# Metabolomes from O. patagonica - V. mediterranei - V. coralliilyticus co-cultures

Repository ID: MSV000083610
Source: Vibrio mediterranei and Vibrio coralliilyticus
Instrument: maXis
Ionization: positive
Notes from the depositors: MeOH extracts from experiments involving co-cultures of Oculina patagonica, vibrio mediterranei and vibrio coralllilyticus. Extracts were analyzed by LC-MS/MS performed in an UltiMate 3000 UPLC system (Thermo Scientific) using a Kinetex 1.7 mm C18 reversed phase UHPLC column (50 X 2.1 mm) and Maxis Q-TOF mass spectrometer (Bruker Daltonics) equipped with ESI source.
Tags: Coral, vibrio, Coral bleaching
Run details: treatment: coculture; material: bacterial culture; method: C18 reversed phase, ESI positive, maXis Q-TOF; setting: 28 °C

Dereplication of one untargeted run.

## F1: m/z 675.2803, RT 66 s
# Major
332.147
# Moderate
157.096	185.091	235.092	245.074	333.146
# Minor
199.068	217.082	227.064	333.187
Ion C27H43N6O14+, likely [M+H]+ of C27H42N6O14; structure open. Class: Polypeptides. Confidence 0.95.
Peak assignments: m/z 185.091 C8H13N2O3+ | m/z 157.096 C7H13N2O2+

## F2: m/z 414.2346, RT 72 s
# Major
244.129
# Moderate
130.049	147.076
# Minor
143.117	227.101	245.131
Ion C18H32N5O6+, likely [M+H]+ of C18H31N5O6; structure open. Class: Polypeptides. Confidence 0.99.
Candidates for C18H31N5O6 [M+H]+, with the chance of each: CCC(C)C(NC(=O)CN)C(=O)N1CCCC1C(=O)NC(CCC(N)=O)C(=O)O (in silico) (0.11) | CC(C)CC(NC(=O)CN)C(=O)N1CCCC1C(=O)NC(CCC(N)=O)C(=O)O (in silico) (0.05) | other (0.84)
Peak assignments: m/z 244.129 C10H18N3O4+ | m/z 147.076 C5H11N2O3+ | m/z 130.049 C5H8NO3+

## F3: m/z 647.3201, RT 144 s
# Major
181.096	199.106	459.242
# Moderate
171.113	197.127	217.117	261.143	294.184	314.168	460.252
Ion C27H47N6O12+, likely [M+H]+ of C27H46N6O12; structure open. Class: Polypeptides. Confidence 0.93.
Peak assignments: m/z 314.168 C9H24N5O7+ | m/z 171.113 C8H15N2O2+

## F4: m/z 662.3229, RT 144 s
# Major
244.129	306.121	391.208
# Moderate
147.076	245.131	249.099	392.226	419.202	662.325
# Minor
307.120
Ion C29H44N9O9+, likely [M+H]+ of C29H43N9O9; structure open. Class: Polypeptides. Confidence 0.94.
Candidates for C29H43N9O9 [M+H]+, with the chance of each: CC(C)CC(NC(=O)CNC(=O)C(Cc1cnc[nH]1)NC(=O)C1CCC(=O)N1)C(=O)N1CCCC1C(=O)NC(CCC(N)=O)C(=O)O (in silico) (0.12) | CCC(C)C(NC(=O)CNC(=O)C(Cc1cnc[nH]1)NC(=O)C1CCC(=O)N1)C(=O)N1CCCC1C(=O)NC(CCC(N)=O)C(=O)O (in silico) (0.09) | other (0.79)
Peak assignments: m/z 662.325 precursor | m/z 147.076 C5H11N2O3+

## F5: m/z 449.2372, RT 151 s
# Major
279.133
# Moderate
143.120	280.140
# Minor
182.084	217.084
Ion C22H33N4O6+, likely [M+H]+ of C22H32N4O6; structure open. Class: Polypeptides. Confidence 0.95.
Candidates for C22H32N4O6 [M+H]+, with the chance of each: CCC(C)C(NC(=O)CN)C(=O)N1CCCC1C(=O)NC(Cc1ccc(O)cc1)C(=O)O (in silico) (0.17) | CC(N)C(=O)NC(C(=O)N1CCCC1C(=O)NC(Cc1ccc(O)cc1)C(=O)O)C(C)C (in silico) (0.03) | CC(C)CC(NC(=O)CN)C(=O)N1CCCC1C(=O)NC(Cc1ccc(O)cc1)C(=O)O (in silico) (0.03) | other (0.77)
Peak assignments: m/z 279.133 C14H19N2O4+

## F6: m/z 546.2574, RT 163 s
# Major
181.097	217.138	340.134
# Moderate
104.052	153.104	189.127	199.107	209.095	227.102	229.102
Ion C23H40N5O8S+, likely [M+H]+ of C23H39N5O8S; structure open. Class: Polypeptides. Confidence 0.97.
Peak assignments: m/z 340.134 C15H22N3O4S+ | m/z 227.102 C10H15N2O4+ | m/z 217.138 C10H21N2OS+ | m/z 189.127 C13H17O+ | m/z 181.097 C9H13N2O2+ | m/z 104.052 C4H10NS+

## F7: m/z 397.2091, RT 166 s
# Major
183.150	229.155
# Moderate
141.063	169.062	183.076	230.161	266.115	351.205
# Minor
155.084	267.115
Ion C18H29N4O6+, likely [M+H]+ of C18H28N4O6; structure open. Class: Polypeptides. Confidence 0.92.
Candidates for C18H28N4O6 [M+H]+, with the chance of each: CCC(C)C(NC(=O)C1CCCN1C(=O)CNC(=O)C1CCC(=O)N1)C(=O)O (in silico) (0.18) | CC(C)CC(NC(=O)C1CCCN1C(=O)CNC(=O)C1CCC(=O)N1)C(=O)O (in silico) (0.05) | other (0.77)
Peak assignments: m/z 351.205 C17H27N4O4+ (CH2O2 lost) | m/z 266.115 C12H16N3O4+ | m/z 229.155 C11H21N2O3+ | m/z 183.150 C10H19N2O+ | m/z 183.076 C8H11N2O3+ | m/z 169.062 C7H9N2O3+

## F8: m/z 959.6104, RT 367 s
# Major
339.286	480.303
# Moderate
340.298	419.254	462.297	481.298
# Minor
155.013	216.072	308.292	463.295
The ion is C46H93N2O14P2+. Class: Glycerophospholipids. Confidence 0.97.
Peak assignments: m/z 216.072 C5H14NO8+

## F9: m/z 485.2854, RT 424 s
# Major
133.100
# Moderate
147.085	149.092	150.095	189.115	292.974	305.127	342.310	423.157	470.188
Unknown.

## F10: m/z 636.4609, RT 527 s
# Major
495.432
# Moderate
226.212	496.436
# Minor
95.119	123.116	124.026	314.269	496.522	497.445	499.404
The ion is C33H67NO8P+. Class: Glycerophospholipids. Confidence 0.96.
Peak assignments: m/z 314.269 C18H36NO3+ | m/z 123.116 C9H15+
